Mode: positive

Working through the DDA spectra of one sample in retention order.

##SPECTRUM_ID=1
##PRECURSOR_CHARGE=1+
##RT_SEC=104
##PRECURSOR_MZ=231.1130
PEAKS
102.059|4
115.051|6
118.062|3
129.067|4
130.064|11
131.060|2
131.079|3
143.072|15 [C10H9N+•]
144.080|9 [C10H10N+ (loss of C3H5NO2)]
146.059|3 [C9H8NO+ (loss of C4H7NO)]
154.060|9
157.086|6
158.096|100 [C11H12N+ (loss of C2H3NO2)]
159.102|16
160.181|2
168.082|19
169.088|3
170.094|3
187.842|2
188.071|24 [C11H10NO2+ (loss of C2H5N)]
188.098|3
196.071|2
205.059|2
207.065|2
213.103|4
214.084|50
214.144|4
215.086|10
231.110|46 [C13H15N2O2+ precursor]
C13H14N2O2, seen as [M+H]+. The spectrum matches Tetrahydroharman-3-carboxylic acid, CC1NC(C(=O)O)Cc2c1[nH]c1ccccc21 (MSI level 2).

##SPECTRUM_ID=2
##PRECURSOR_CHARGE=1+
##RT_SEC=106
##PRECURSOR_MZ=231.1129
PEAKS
84.958|1
99.987|1
129.070|2
130.065|15 [C9H8N+ indolylmethyl (quinolinium)]
131.943|1
141.070|1
142.068|1
143.072|14 [C10H9N+•]
146.057|2
147.065|1
154.067|3
156.076|4
157.049|2
157.087|3
158.097|100 [C11H12N+ (loss of C2H3NO2)]
159.099|14
167.055|1
167.075|4
168.079|13
169.079|3
170.062|1
170.094|2
185.105|1
186.105|1
187.126|2
188.034|2
188.070|27 [C11H10NO2+ (loss of C2H5N)]
189.074|3
196.080|3
200.069|1
201.024|1
212.011|1
214.087|57 [C13H12NO2+ (loss of NH3)]
215.088|4
231.112|71 [C13H15N2O2+ precursor]
Level 2: Tetrahydroharman-3-carboxylic acid | C13H14N2O2 | [M+H]+ | CC1NC(C(=O)O)Cc2c1[nH]c1ccccc21

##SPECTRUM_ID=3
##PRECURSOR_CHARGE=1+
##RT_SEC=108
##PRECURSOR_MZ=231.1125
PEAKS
95.047|4
118.068|4
130.029|4
130.063|14
131.066|6
134.996|3
137.096|7
142.074|7
143.074|23 [C10H9N+•]
145.084|5
146.062|5
147.059|5
151.036|7
154.068|8
158.096|100 [C11H12N+ (loss of C2H3NO2)]
159.099|8
168.081|21 [C12H10N+ (loss of CH5NO2)]
169.088|5
170.116|3
172.080|5
172.109|4
188.070|15 [C11H10NO2+ (loss of C2H5N)]
196.076|4
213.148|4
214.087|48 [C13H12NO2+ (loss of NH3)]
215.084|6
216.917|4
231.112|41 [C13H15N2O2+ precursor]
Formula C13H14N2O2, ion [M+H]+. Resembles Tetrahydroharman-3-carboxylic acid (CC1NC(C(=O)O)Cc2c1[nH]c1ccccc21) but not peak for peak; possibly an isomer.

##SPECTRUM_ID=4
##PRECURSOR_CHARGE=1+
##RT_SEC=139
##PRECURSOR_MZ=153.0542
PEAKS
93.034|21 [C6H5O+ (loss of C2H4O2)]
97.063|11
111.076|8
112.039|5
112.991|6
125.059|59 [C7H9O2+ (loss of CO)]
127.015|13
131.978|9
132.958|7
153.054|100 [C8H9O3+ precursor]
Likely formula C8H8O3 ([M+H]+, ion C8H9O3+). Confidence 0.96.
Ranked candidates: Vanillin, COc1cc(C=O)ccc1O as [M+H]+: 0.33 | Penicillic acid, C=C(C)C(=O)C(=CC(=O)O)OC as [M+H-H2O]+: 0.09 | 3,6-dimethyl-2H-furo[3,2-b]furan-5-one, CC1=C2OC(=O)C(C)=C2OC1 as [M+H]+: 0.06 | not listed: 0.52

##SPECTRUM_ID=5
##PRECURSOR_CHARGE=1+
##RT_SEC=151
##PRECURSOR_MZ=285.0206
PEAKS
92.049|8 [C6H6N+ (loss of C4H4ClN3O2S)]
108.045|17 [C6H6NO+ (loss of C4H4ClN3OS)]
109.048|2
130.016|3
156.011|100 [C6H6NO2S+ (loss of C4H4ClN3)]
157.013|7
158.006|5
285.020|30 [C10H10ClN4O2S+ precursor]
Best structure, with high confidence: Sulfachloropyridazine, Nc1ccc(S(=O)(=O)Nc2ccc(Cl)nn2)cc1 (C10H9ClN4O2S, [M+H]+). Confidence 0.91.
Ranked candidates for C10H9ClN4O2S [M+H]+: Sulfachloropyridazine, Nc1ccc(S(=O)(=O)Nc2ccc(Cl)nn2)cc1: 0.91 | Sulfaclozine, Nc1ccc(S(=O)(=O)Nc2cncc(Cl)n2)cc1: 0.04 | not listed: 0.05

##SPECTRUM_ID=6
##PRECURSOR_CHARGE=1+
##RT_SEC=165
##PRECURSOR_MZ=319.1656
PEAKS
92.054|10
95.083|7
97.060|7
103.050|7 [C3H7N2O2+]
120.082|14
123.044|7 [C7H7O2+ (loss of C10H16N2O2)]
124.073|8
132.068|8
134.060|34 [C8H8NO+ (loss of C9H15NO3)]
135.068|8
138.050|7
148.075|100 [C9H10NO+ (loss of C8H13NO3)]
149.079|17
166.087|99 [C9H12NO2+ (loss of C8H11NO2)]
167.089|33
176.071|15 [C10H10NO2+ (loss of C7H13NO2)]
177.075|11
189.067|8
193.961|7
194.081|68 [C10H12NO3+ (loss of C7H11NO)]
195.060|9
195.086|13
196.099|8
197.103|7
224.102|9
229.106|10
231.165|8
252.113|8
267.111|8 [C16H15N2O2+ (loss of CH8O2)]
273.160|27 [C16H21N2O2+ (loss of CH2O2)]
275.145|10
291.175|18
292.179|8
301.156|20 [C17H21N2O3+ (loss of H2O)]
303.088|9
317.142|8
Likely formula C17H22N2O4 ([M+H]+, ion C17H23N2O4+). Confidence 0.91.

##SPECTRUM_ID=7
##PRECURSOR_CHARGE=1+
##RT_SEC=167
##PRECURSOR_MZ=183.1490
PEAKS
85.066|6 [C5H9O+ (loss of C5H10N2)]
95.020|1
97.989|1
136.085|1
156.139|100 [C9H18NO+ (loss of HCN)]
157.142|10
161.062|1
161.098|2
179.106|2
183.148|54 [C10H19N2O+ precursor]
Likely formula C10H18N2O ([M+H]+, ion C10H19N2O+). Confidence 0.96.

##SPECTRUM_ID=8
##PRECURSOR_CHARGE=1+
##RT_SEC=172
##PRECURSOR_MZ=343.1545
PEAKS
91.052|6
116.059|6
119.047|8
131.085|29 [C10H11+]
137.061|16 [C8H9O2+]
144.057|7
145.062|7
147.041|9
151.036|6
151.076|14 [C9H11O2+ (loss of C11H12O3)]
153.054|7 [C8H9O3+ (loss of C12H14O2)]
157.064|7 [C11H9O+ (loss of C9H14O4)]
159.080|64 [C11H11O+ (loss of C9H12O4)]
160.087|10
161.059|12 [C10H9O2+ (loss of C10H14O3)]
162.068|6
177.091|25 [C11H13O2+ (loss of C9H10O3)]
178.092|7
189.061|9
191.107|100 [C12H15O2+ (loss of C8H8O3)]
192.112|10
201.090|7 [C13H13O2+ (loss of C7H10O3)]
204.078|25 [C12H12O3+•]
206.072|9
213.053|6
219.102|69 [C13H15O3+ (loss of C7H8O2)]
220.101|17
224.081|6
233.098|7
235.074|12
267.100|7 [C17H15O3+ (loss of C3H8O2)]
271.095|7 [C16H15O4+ (loss of C4H8O)]
293.111|11
295.097|5 [C18H15O4+ (loss of C2H8O)]
325.144|29 [C20H21O4+ (loss of H2O)]
326.152|12 [C20H22O4+•]
The ion is C20H23O5+. Confidence 1.00.
